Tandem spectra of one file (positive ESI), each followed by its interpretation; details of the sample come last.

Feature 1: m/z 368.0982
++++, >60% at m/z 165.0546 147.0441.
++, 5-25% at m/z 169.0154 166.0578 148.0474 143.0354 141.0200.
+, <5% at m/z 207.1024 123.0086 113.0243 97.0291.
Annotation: Ion C16H18NO9+, likely [M+NH4]+ of C16H14O9; structure open. Estimated probability 0.92. Retention time: 2.5 min.

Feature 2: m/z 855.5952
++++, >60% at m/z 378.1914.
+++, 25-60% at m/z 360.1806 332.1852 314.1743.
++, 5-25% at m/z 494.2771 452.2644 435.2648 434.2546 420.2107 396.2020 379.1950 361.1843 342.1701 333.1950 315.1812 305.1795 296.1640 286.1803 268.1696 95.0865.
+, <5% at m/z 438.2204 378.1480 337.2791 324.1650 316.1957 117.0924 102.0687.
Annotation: Unknown. Retention time: 6.0 min.

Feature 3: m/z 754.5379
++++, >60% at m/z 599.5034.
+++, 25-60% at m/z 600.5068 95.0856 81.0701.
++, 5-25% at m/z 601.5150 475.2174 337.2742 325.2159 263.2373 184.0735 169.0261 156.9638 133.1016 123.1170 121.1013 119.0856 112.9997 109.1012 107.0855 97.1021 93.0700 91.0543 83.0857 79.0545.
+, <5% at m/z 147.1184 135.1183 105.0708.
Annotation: The ion is C42H77NO8P+. Estimated probability 0.98. Retention time: 6.8 min.

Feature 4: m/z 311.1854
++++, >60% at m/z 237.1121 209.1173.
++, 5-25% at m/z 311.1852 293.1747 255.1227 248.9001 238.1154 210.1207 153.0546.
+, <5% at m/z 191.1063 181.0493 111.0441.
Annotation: Ion formula probably C17H27O5+. Estimated probability 0.58. Retention time: 4.6 min.

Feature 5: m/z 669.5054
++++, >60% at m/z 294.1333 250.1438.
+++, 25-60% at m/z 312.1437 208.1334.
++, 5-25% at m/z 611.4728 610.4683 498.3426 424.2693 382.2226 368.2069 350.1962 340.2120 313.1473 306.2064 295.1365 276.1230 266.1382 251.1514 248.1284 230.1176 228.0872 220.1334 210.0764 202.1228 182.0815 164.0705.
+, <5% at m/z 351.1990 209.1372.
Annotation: The ion is C37H69N2O8+. Another ion of the same compound would help confirm this. Estimated probability 0.96. Retention time: 6.1 min.

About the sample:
Sample origin: Zea mays
Acquired on: Q-Exactive
Preparation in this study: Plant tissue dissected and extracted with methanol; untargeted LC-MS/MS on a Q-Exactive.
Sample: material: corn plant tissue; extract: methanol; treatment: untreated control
Study: Corn-Bacillus Interaction V
Keywords: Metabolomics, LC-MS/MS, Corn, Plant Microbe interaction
